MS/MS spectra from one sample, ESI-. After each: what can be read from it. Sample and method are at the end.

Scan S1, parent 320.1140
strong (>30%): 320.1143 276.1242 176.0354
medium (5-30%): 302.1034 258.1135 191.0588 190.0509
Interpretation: Ion C16H18NO6-, likely [M-H]- of C16H19NO6; structure open.
Peaks:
- m/z 176.0354 C9H6NO3-
- m/z 190.0509 C10H8NO3-
- m/z 258.1135 C15H16NO3-
- m/z 276.1242 C15H18NO4-
- m/z 302.1034 C16H16NO5-
- m/z 320.1143 C16H18NO6- precursor

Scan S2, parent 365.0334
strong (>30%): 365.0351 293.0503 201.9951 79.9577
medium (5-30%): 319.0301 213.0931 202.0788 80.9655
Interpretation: Unknown.

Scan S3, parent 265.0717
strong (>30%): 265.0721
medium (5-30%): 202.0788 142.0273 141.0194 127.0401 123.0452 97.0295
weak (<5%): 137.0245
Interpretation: Ion C13H13O6-, likely [M-H]- of C13H14O6; structure open.
Peaks:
- m/z 97.0295 C5H5O2-
- m/z 123.0452 C7H7O2-
- m/z 127.0401 C6H7O3-
- m/z 137.0245 C7H5O3-
- m/z 141.0194 C6H5O4-
- m/z 142.0273 C6H6O4-•
- m/z 265.0721 C13H13O6- precursor

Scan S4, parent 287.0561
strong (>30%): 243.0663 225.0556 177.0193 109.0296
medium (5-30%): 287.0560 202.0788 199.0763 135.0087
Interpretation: Ion C15H11O6-, likely [M-H]- of C15H12O6; structure open.
Peaks:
- m/z 109.0296 C6H5O2-
- m/z 177.0193 C9H5O4-
- m/z 199.0763 C13H11O2-
- m/z 225.0556 C14H9O3-
- m/z 243.0663 C14H11O4-
- m/z 287.0560 C15H11O6- precursor
Structure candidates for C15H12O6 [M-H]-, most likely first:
- Monodictyphenone, Cc1cc(O)c(C(=O)c2c(O)cccc2O)c(C(=O)O)c1: 34%
- O=C(Cc1cccc(O)c1C(=O)O)c1ccc(O)c(O)c1: 5%
- agnestin A, CC1=Cc2oc3cccc(O)c3c(=O)c2C(C(=O)O)C1O: 4%
- Iso-monodictyphenone, Cc1cc(C(=O)O)c(O)c(C(=O)c2c(O)cccc2O)c1: 3%
- something else: 54%

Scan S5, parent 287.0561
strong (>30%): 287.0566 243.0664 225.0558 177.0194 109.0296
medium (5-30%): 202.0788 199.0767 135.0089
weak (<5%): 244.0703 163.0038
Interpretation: The ion is C15H11O6-.
Peaks:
- m/z 109.0296 C6H5O2-
- m/z 177.0194 C9H5O4-
- m/z 199.0767 C13H11O2-
- m/z 225.0558 C14H9O3-
- m/z 243.0664 C14H11O4-
- m/z 287.0566 C15H11O6- precursor

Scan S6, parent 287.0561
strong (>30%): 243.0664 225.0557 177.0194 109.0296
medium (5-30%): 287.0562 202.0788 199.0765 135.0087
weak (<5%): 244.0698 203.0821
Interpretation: The ion is C15H11O6-.
Peaks:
- m/z 109.0296 C6H5O2-
- m/z 177.0194 C9H5O4-
- m/z 199.0765 C13H11O2-
- m/z 225.0557 C14H9O3-
- m/z 243.0664 C14H11O4-
- m/z 287.0562 C15H11O6- precursor

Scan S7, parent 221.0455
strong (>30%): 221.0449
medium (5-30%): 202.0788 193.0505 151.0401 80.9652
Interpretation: The ion is C11H9O5-.
Peaks:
- m/z 151.0401 C8H7O3-
- m/z 193.0505 C10H9O4-
- m/z 221.0449 C11H9O5- precursor

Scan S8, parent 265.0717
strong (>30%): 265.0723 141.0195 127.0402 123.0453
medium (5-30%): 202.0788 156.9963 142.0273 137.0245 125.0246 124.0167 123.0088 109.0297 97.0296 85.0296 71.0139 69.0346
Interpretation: Ion C13H13O6-, likely [M-H]- of C13H14O6; structure open.
Peaks:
- m/z 69.0346 C4H5O-
- m/z 71.0139 C3H3O2-
- m/z 85.0296 C4H5O2-
- m/z 97.0296 C5H5O2-
- m/z 109.0297 C6H5O2-
- m/z 123.0453 C7H7O2-
- m/z 124.0167 C6H4O3-•
- m/z 125.0246 C6H5O3-
- m/z 127.0402 C6H7O3-
- m/z 137.0245 C7H5O3-
- m/z 141.0195 C6H5O4-
- m/z 142.0273 C6H6O4-•
- m/z 265.0723 C13H13O6- precursor

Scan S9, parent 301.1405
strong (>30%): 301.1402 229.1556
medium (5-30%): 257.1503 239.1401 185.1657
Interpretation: Ion C13H21N2O6-, likely [M-H]- of C13H22N2O6; structure open. Likely class: Carboxylic acids and derivatives.
Peaks:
- m/z 185.1657 C10H21N2O-
- m/z 229.1556 C11H21N2O3-
- m/z 239.1401 C12H19N2O3-
- m/z 257.1503 C12H21N2O4-
- m/z 301.1402 C13H21N2O6- precursor

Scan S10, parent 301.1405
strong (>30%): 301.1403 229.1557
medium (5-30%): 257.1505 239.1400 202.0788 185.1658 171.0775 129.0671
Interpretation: The ion is C13H21N2O6-.
Peaks:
- m/z 129.0671 C5H9N2O2-
- m/z 171.0775 C7H11N2O3-
- m/z 185.1658 C10H21N2O-
- m/z 229.1557 C11H21N2O3-
- m/z 239.1400 C12H19N2O3-
- m/z 257.1505 C12H21N2O4-
- m/z 301.1403 C13H21N2O6- precursor

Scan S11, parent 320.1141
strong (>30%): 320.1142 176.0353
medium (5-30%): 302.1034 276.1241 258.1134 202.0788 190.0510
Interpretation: Ion C16H18NO6-, likely [M-H]- of C16H19NO6; structure open.
Peaks:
- m/z 176.0353 C9H6NO3-
- m/z 190.0510 C10H8NO3-
- m/z 258.1134 C15H16NO3-
- m/z 276.1241 C15H18NO4-
- m/z 302.1034 C16H16NO5-
- m/z 320.1142 C16H18NO6- precursor

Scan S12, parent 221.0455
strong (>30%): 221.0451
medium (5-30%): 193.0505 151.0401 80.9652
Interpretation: The ion is C11H9O5-.
Peaks:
- m/z 151.0401 C8H7O3-
- m/z 193.0505 C10H9O4-
- m/z 221.0451 C11H9O5- precursor

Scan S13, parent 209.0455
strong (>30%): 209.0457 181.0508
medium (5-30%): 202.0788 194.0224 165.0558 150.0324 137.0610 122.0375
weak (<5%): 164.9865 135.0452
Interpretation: The ion is C10H9O5-.
Peaks:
- m/z 122.0375 C7H6O2-•
- m/z 135.0452 C8H7O2-
- m/z 137.0610 C8H9O2-
- m/z 150.0324 C8H6O3-•
- m/z 165.0558 C9H9O3-
- m/z 181.0508 C9H9O4-
- m/z 209.0457 C10H9O5- precursor

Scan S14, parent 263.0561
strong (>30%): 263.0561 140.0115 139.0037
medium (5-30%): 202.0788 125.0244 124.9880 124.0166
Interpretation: Ion C13H11O6-, likely [M-H]- of C13H12O6; structure open.
Peaks:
- m/z 124.0166 C6H4O3-•
- m/z 125.0244 C6H5O3-
- m/z 140.0115 C6H4O4-•
- m/z 263.0561 C13H11O6- precursor

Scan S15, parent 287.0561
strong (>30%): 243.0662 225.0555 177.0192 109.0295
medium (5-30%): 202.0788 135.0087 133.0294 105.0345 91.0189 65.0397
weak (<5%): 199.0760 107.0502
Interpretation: The ion is C15H11O6-.
Peaks:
- m/z 65.0397 C5H5-
- m/z 105.0345 C7H5O-
- m/z 109.0295 C6H5O2-
- m/z 133.0294 C8H5O2-
- m/z 177.0192 C9H5O4-
- m/z 199.0760 C13H11O2-
- m/z 225.0555 C14H9O3-
- m/z 243.0662 C14H11O4-

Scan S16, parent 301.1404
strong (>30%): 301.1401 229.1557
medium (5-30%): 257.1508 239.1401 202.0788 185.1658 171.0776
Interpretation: Ion C13H21N2O6-, likely [M-H]- of C13H22N2O6; structure open. Likely class: Carboxylic acids and derivatives.
Peaks:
- m/z 171.0776 C7H11N2O3-
- m/z 185.1658 C10H21N2O-
- m/z 229.1557 C11H21N2O3-
- m/z 239.1401 C12H19N2O3-
- m/z 257.1508 C12H21N2O4-
- m/z 301.1401 C13H21N2O6- precursor

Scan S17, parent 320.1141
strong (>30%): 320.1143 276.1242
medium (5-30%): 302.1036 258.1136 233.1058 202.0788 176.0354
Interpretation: Ion C16H18NO6-, likely [M-H]- of C16H19NO6; structure open.
Peaks:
- m/z 176.0354 C9H6NO3-
- m/z 233.1058 C13H15NO3-•
- m/z 258.1136 C15H16NO3-
- m/z 276.1242 C15H18NO4-
- m/z 302.1036 C16H16NO5-
- m/z 320.1143 C16H18NO6- precursor

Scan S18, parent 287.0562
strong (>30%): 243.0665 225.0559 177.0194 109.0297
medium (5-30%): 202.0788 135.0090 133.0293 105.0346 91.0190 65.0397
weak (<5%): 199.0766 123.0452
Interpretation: The ion is C15H11O6-.
Peaks:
- m/z 65.0397 C5H5-
- m/z 105.0346 C7H5O-
- m/z 109.0297 C6H5O2-
- m/z 133.0293 C8H5O2-
- m/z 177.0194 C9H5O4-
- m/z 199.0766 C13H11O2-
- m/z 225.0559 C14H9O3-
- m/z 243.0665 C14H11O4-
